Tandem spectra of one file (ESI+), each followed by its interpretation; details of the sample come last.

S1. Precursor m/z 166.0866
MAJOR (>50%):
89.0599, 84.9599
MODERATE (15-50%):
136.0760 [C8H10NO+ (loss of CH2O)], 109.0650 [C7H9O+ (loss of C2H3NO)], 151.0967, 128.0194, 105.0337 [C7H5O+ (loss of C2H7NO)], 111.0443 [C6H7O2+ (loss of C3H5N)], 123.0806 [C8H11O+ (loss of HNCO)]
MINOR (<15%):
81.0702 [C6H9+ (loss of C3H3NO2)], 146.0301, 133.0860, 102.9704, 118.0350, 107.0857 [C8H11+ (loss of CHNO2)], 108.0808 [C7H10N+ (loss of C2H2O2)], 144.9977, 93.0702 [C7H9+ (loss of C2H3NO2)], 83.0607, 137.0793, 109.1015, 79.0544 [C6H7+ (loss of C3H5NO2)], 127.0752 [C7H11O2+ (loss of C2HN)], 107.0704, 85.9633, 150.0915, 151.0757, 90.0632
Assignment: Ion C9H12NO2+, likely [M+H]+ of C9H11NO2; structure open. Estimated probability 0.97. It comes off at 22 s.
Structure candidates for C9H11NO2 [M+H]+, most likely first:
- Metolcarb, CNC(=O)Oc1cccc(C)c1, p=0.25
- not listed, p=0.75

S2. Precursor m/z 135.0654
MAJOR (>50%):
59.0497 [C3H7O+ (loss of C2H4O3)]
MODERATE (15-50%):
103.0391 [C4H7O3+ (loss of CH4O)], 117.0548 [C5H9O3+ (loss of H2O)]
MINOR (<15%):
135.0666 [C5H11O4+ precursor], 75.0445 [C3H7O2+ (loss of C2H4O2)], 91.0543, 73.0652 [C4H9O+ (loss of CH2O3)], 118.0653, 102.0187, 55.9349, 60.0531, 73.0288 [C3H5O2+ (loss of C2H6O2)], 90.9478, 106.9920, 94.0652, 119.0496, 118.0583, 106.0866, 78.9227
Assignment: Ion C5H11O4+, likely [M+H]+ of C5H10O4; structure open. Estimated probability 0.96. It comes off at 27 s.

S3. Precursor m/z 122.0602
MAJOR (>50%):
122.0602 [C7H8NO+ precursor]
MODERATE (15-50%):
79.0545 [C6H7+ (loss of HNCO)]
MINOR (<15%):
80.0498 [C5H6N+ (loss of C2H2O)], 105.0336 [C7H5O+ (loss of NH3)], 95.0857, 96.0446 [C5H6NO+ (loss of C2H2)], 100.0245, 79.0181 [C5H3O+ (loss of C2H5N)], 81.0701, 95.0493 [C6H7O+ (loss of HCN)], 61.0401, 68.0218, 91.9537, 67.9698, 62.8884, 70.0288 [C3H4NO+ (loss of C4H4)]
Assignment: Ion C7H8NO+, likely [M+H]+ of C7H7NO; structure open. Estimated probability 0.92. It comes off at 31 s.
Structure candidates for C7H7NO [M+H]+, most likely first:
- Benzamide, NC(=O)c1ccccc1, p=0.36
- 4-azatricyclo[3.3.0.02,8]oct-6-en-3-one, O=C1NC2C=CC3C1C23, p=0.07
- not listed, p=0.57

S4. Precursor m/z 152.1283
MAJOR (>50%):
59.0497 [C3H7O+ (loss of C3H11NO2)]
MODERATE (15-50%):
128.0195, 130.0171, 100.0246, 129.0197
MINOR (<15%):
73.0652 [C4H9O+ (loss of C2H9NO2)], 89.0599 [C4H9O2+ (loss of C2H9NO)], 102.0221, 101.0253, 117.0912 [C6H13O2+ (loss of H2O + NH3)], 110.0089, 105.0035, 95.0493, 107.0011, 84.0116, 86.9929, 111.0097, 82.0141, 83.0148, 58.0657, 59.0735, 60.0530, 112.0065, 93.0699, 57.0340 [C3H5O+ (loss of C3H13NO2)], 106.0042, 111.0808, 88.9904
Assignment: Ion C6H18NO3+, likely [M+NH4]+ of C6H14O3; structure open. Estimated probability 0.92. It comes off at 33 s.
Structure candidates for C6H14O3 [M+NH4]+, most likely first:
- 2-(2-Ethoxyethoxy)ethanol, CCOCCOCCO, p=0.19
- Diglyme, COCCOCCOC, p=0.05
- not listed, p=0.76

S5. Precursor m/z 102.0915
MAJOR (>50%):
102.0915 [C5H12NO+ precursor]
MODERATE (15-50%):
74.0604 [C3H8NO+ (loss of C2H4)], 84.9599, 60.0449 [C2H6NO+ (loss of C3H6)]
MINOR (<15%):
74.0968 [C4H12N+ (loss of CO)], 56.9654, 60.0562, 97.0079, 61.0402, 58.0656 [C3H8N+ (loss of C2H4O)], 57.0704 [C4H9+ (loss of CH3NO)], 55.0548 [C4H7+ (loss of CH5NO)], 56.0500 [C3H6N+ (loss of C2H6O)], 84.0447, 85.0285, 79.0182, 59.0610, 78.9973, 70.0129, 86.0599, 86.0349, 84.0808, 72.0812, 80.0345, 58.0527, 79.9464, 56.0582
Assignment: The ion is C5H12NO+. Estimated probability 0.96. It comes off at 67 s.

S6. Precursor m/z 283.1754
MAJOR (>50%):
89.0598 [C4H9O2+ (loss of C8H18O5)]
MODERATE (15-50%):
133.0862 [C6H13O3+ (loss of C6H14O4)], 163.0753
MINOR (<15%):
177.1125 [C8H17O4+ (loss of C4H10O3)], 105.0337, 90.0633, 283.1761 [C12H27O7+ precursor], 239.1494 [C10H23O6+ (loss of C2H4O)], 91.8906, 87.0441 [C4H7O2+ (loss of C8H20O5)], 59.0496, 132.8720, 91.8931, 267.0551, 181.0718, 119.0499, 56.9373, 74.9970
Assignment: C12H26O7, [M+H]+: Hexaethylene glycol or an isomer (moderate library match). OCCOCCOCCOCCOCCOCCO. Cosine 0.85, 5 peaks. It comes off at 107 s.

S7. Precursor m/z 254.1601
MAJOR (>50%):
87.0443 [C4H7O2+ (loss of C6H17NO4)]
MODERATE (15-50%):
149.0599, 207.1226 [C9H19O5+ (loss of CH5NO)]
MINOR (<15%):
121.0860 [C5H13O3+ (loss of C5H11NO3)], 105.0337 [C7H5O+ (loss of C3H19NO5)], 133.0860 [C6H13O3+ (loss of C4H11NO3)], 89.0599 [C4H9O2+ (loss of C6H15NO4)], 131.0705 [C6H11O3+ (loss of C4H13NO3)], 163.0757, 141.0548 [C7H9O3+ (loss of C3H15NO3)], 197.1173, 115.0757 [C6H11O2+ (loss of C4H13NO4)], 176.9330, 239.1485, 79.0381 [C2H7O3+ (loss of C8H17NO3)], 57.0703 [C4H9+ (loss of C6H15NO6)], 90.9769, 150.0636, 58.0655, 228.1158, 136.1544, 156.8441, 75.0766, 126.0963, 69.9644, 56.9813
Assignment: Ion C10H24NO6+, likely [M+NH4]+ of C10H20O6; structure open. Estimated probability 0.97. It comes off at 120 s.

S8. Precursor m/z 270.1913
MAJOR (>50%):
103.0755 [C5H11O2+ (loss of C6H17NO4)], 59.0496 [C3H7O+], 89.0598 [C4H9O2+ (loss of C7H19NO4)]
MODERATE (15-50%):
253.1649 [C11H25O6+ (loss of NH3)], 133.0860 [C6H13O3+ (loss of C5H15NO3)], 147.1017 [C7H15O3+ (loss of C4H13NO3)]
MINOR (<15%):
149.0598, 192.1386, 91.8916, 104.0791, 247.9298, 177.1124 [C8H17O4+ (loss of C3H11NO2)], 174.0042, 84.9601, 220.9063, 167.8756, 142.8179
Assignment: Best structure, with high confidence: 2,5,8,11,14-Pentaoxahexadecan-16-ol, COCCOCCOCCOCCOCCO (C11H24O6, [M+NH4]+). Estimated probability 0.91. It comes off at 123 s.
Structure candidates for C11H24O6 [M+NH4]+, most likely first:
- 2,5,8,11,14-Pentaoxahexadecan-16-ol, COCCOCCOCCOCCOCCO, p=0.91
- not listed, p=0.09

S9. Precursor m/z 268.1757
MAJOR (>50%):
89.0599 [C4H9O2+ (loss of C7H17NO4)], 87.0443 [C4H7O2+ (loss of C7H19NO4)], 131.0705 [C6H11O3+ (loss of C5H15NO3)]
MODERATE (15-50%):
133.0861 [C6H13O3+ (loss of C5H13NO3)], 251.1495 [C11H23O6+ (loss of NH3)], 175.0968 [C8H15O4+ (loss of C3H11NO2)], 103.0756 [C5H11O2+ (loss of C6H15NO4)]
MINOR (<15%):
177.1124 [C8H17O4+ (loss of C3H9NO2)], 105.0336 [C7H5O+ (loss of C4H21NO5)], 268.1761 [C11H26NO6+ precursor], 59.0497 [C3H7O+], 165.1124 [C7H17O4+ (loss of C4H9NO2)], 163.0753, 132.0742, 88.0475, 239.1487 [C10H23O6+ (loss of CH3N)], 163.1572, 134.0892, 198.8156, 130.8473
Assignment: Ion C11H26NO6+, likely [M+NH4]+ of C11H22O6; structure open. Estimated probability 0.94. It comes off at 128 s.
Structure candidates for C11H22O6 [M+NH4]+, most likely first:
- COCCOCCOCCOCCOCC=O, p=0.22
- methyl 3-[2-[2-(2-methoxyethoxy)ethoxy]ethoxy]propanoate, COCCOCCOCCOCCC(=O)OC, p=0.14
- not listed, p=0.64

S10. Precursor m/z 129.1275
MAJOR (>50%):
69.0703 [C5H9+ (loss of C3H8O)]
MODERATE (15-50%):
111.1170 [C8H15+ (loss of H2O)]
MINOR (<15%):
55.0548 [C4H7+ (loss of C4H10O)], 88.9528, 70.0736, 83.0858 [C6H11+ (loss of C2H6O)], 97.0078, 57.0704, 112.1204, 74.0968, 84.0446, 84.0810, 78.9973, 87.0042, 120.0237, 102.0221, 100.0244, 113.9638, 71.0495, 106.0042
Assignment: Ion C8H17O+, likely [M+H]+ of C8H16O; structure open. Estimated probability 0.91. It comes off at 128 s.

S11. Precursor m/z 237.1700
MAJOR (>50%):
59.0497 [C3H7O+ (loss of C8H18O4)]
MODERATE (15-50%):
105.0336, 163.0755, 149.0599, 103.0755 [C5H11O2+ (loss of C6H14O3)]
MINOR (<15%):
90.9767, 181.0837, 91.8915, 115.0753, 97.0650, 57.0341, 117.0910, 89.0598, 101.0599, 87.0443, 161.1174, 126.1278, 137.0962, 237.1695 [C11H25O5+ precursor], 184.9351, 60.0530, 213.9235, 58.0656, 211.7937, 59.9160
Assignment: Ion C11H25O5+, likely [M+H]+ of C11H24O5; structure open. Estimated probability 0.98. It comes off at 139 s.
Structure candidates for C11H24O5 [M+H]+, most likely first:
- COCCOCCCOCCOCCOC (in silico), p=0.09
- COCCOCCOCCCOCCCO (in silico), p=0.03
- OCCCOCCCOCCOCCCO (in silico), p=0.03
- not listed, p=0.85

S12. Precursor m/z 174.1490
MAJOR (>50%):
139.1119 [C9H15O+ (loss of H2O + NH3)], 69.0703 [C5H9+ (loss of C4H11NO2)], 121.1013 [C9H13+ (loss of 2 H2O + NH3)], 97.0649 [C6H9O+ (loss of C3H11NO)]
MODERATE (15-50%):
81.0701 [C6H9+ (loss of C3H11NO2)], 97.1013 [C7H13+ (loss of C2H7NO2)], 93.0700 [C7H9+ (loss of C2H11NO2)], 95.0856 [C7H11+ (loss of C2H9NO2)], 55.0548 [C4H7+ (loss of C5H13NO2)], 156.1385 [C9H18NO+ (loss of H2O)], 67.0546 [C5H7+ (loss of C4H13NO2)], 111.1169 [C8H15+ (loss of CH5NO2)], 110.1047
MINOR (<15%):
57.0704 [C4H9+ (loss of C5H11NO2)], 140.1151, 109.1014, 83.0494 [C5H7O+ (loss of C4H13NO)], 139.0755, 114.1279 [C7H16N+ (loss of C2H4O2)], 100.1121 [C6H14N+ (loss of C3H6O2)], 79.0545 [C6H7+ (loss of C3H13NO2)], 71.0495 [C4H7O+ (loss of C5H13NO)], 86.0602 [C4H8NO+ (loss of C5H12O)], 122.1047, 83.0857 [C6H11+ (loss of C3H9NO2)], 106.9919, 100.0757 [C5H10NO+ (loss of C4H10O)], 114.0914 [C6H12NO+ (loss of C3H8O)]
Assignment: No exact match. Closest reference: Allyl hexanoate, C=CCOC(=O)CCCCC ([M+H]+ 157.1223), shifted by +17.0265 (+H3N). Ion formula C9H20NO2+. Likely change: ammonia added, most simply the ammonium adduct of the same compound. Treat the relationship as a lead only. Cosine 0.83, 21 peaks. It comes off at 146 s.

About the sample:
MS platform: Q Exactive
Study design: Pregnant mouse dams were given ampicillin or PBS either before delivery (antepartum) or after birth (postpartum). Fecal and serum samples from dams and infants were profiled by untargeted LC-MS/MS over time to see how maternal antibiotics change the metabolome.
Run type: blank
Method: C18 positive mode DDA Q Exactive
Title: Maternal Infant Mouse Antibiotics
